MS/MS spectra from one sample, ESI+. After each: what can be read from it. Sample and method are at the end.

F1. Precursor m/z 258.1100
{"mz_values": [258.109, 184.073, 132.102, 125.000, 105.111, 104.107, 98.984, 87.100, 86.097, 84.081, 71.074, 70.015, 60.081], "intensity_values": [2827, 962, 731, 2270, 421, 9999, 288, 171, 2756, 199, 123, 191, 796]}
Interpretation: Not annotated. Retention 0.4 min.

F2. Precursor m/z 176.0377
{"mz_values": [176.037, 172.952, 159.076, 148.042, 130.032, 113.071, 112.022, 105.001, 86.990, 86.006, 84.045, 72.081, 70.066, 58.996], "intensity_values": [5790, 1571, 2898, 1462, 6049, 2052, 2973, 1395, 1405, 3193, 9999, 1330, 4445, 2195], "ion": ["C6H10NO3S+ (precursor)", "", "", "C5H10NO2S+ (CO lost)", "C5H8NOS+ (CH2O2 lost)", "", "C5H6NS+ (CH2O2 + H2O lost)", "C3H5O2S+ (C3H5NO lost)", "C3H3OS+ (C3H7NO2 lost)", "C3H4NS+ (C3H6O3 lost)", "C4H6NO+ (C2H4O2S lost)", "C4H10N+ (C2O3S lost)", "C4H8N+ (C2H2O3S lost)", "C2H3S+ (C4H7NO3 lost)"]}
Interpretation: The ion is C6H10NO3S+. (p = 0.99). Retention 0.4 min.

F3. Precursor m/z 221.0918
{"mz_values": [202.107, 184.097, 175.087, 124.076, 120.081, 116.034, 98.024, 90.055, 86.097, 85.065, 85.029, 72.045, 67.055, 60.045], "intensity_values": [2839, 1708, 1553, 1606, 1681, 1302, 1300, 9999, 2095, 926, 1507, 1031, 958, 1766], "ion": ["", "", "C10H11N2O+ (CH2O2 lost)", "C7H10NO+ (C4H3NO2 lost)", "C8H10N+ (C3H3NO3 lost)", "C4H6NO3+ (C7H7N lost)", "C4H4NO2+ (C7H9NO lost)", "C3H8NO2+ (C8H5NO lost)", "", "C5H9O+ (C6H4N2O2 lost)", "C4H5O2+ (C7H8N2O lost)", "C3H6NO+ (C8H7NO2 lost)", "C5H7+ (C6H6N2O3 lost)", "C2H6NO+ (C9H7NO2 lost)"]}
Interpretation: Tentative composition C11H13N2O3+. (p = 0.79). Retention 0.6 min.

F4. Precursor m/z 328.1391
{"mz_values": [310.128, 228.978, 172.952, 154.942, 136.062, 132.081, 120.081, 116.071, 112.051, 91.055, 86.097, 84.081, 72.081, 70.066], "intensity_values": [7865, 5136, 3691, 2683, 3623, 3435, 4997, 6679, 2890, 2727, 2763, 4419, 5297, 9999], "ion": ["C15H20NO6+ (H2O lost)", "", "", "", "C4H10NO4+ (C11H12O3 lost)", "C9H10N+ (C6H12O7 lost)", "C8H10N+", "C5H10NO2+", "", "C7H7+", "C5H12N+", "C5H10N+", "C4H10N+", "C4H8N+"]}
Interpretation: Tentative composition C15H22NO7+. (p = 0.67). Retention 0.6 min.

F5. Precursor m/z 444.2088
{"mz_values": [444.207, 312.154, 213.087, 196.060, 185.092, 152.057, 137.046, 133.061, 129.102, 125.071, 86.097, 84.081, 72.081, 70.066], "intensity_values": [1649, 3081, 2383, 1605, 2363, 1888, 1583, 1017, 958, 1378, 1045, 1809, 9696, 9999], "ion": ["C18H30N5O8+ (precursor)", "", "C9H13N2O4+", "C9H10NO4+", "C8H13N2O3+", "", "", "C4H9N2O3+", "C6H13N2O+", "C6H9N2O+", "C5H12N+", "C5H10N+", "C4H10N+", "C4H8N+"]}
Interpretation: Ion C18H30N5O8+, likely [M+H]+ of C18H29N5O8; structure open. Class: Polypeptides. (p = 0.96). Retention 0.5 min.
Possible structures for C18H29N5O8 [M+H]+ (probability): 18% CC(C)C(NC(=O)C1CCCN1C(=O)C(N)CC(=O)O)C(=O)NC(CC(N)=O)C(=O)O (in silico); 82% other

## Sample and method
Organism or sample type: Mus musculus
MS platform: Q Exactive Plus
Method: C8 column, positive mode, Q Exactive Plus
Strain: C3H/HeJ
Treatment: uninfected, no treatment
Health: healthy
Material: oesophagus
Time: 17 days after infection
Title: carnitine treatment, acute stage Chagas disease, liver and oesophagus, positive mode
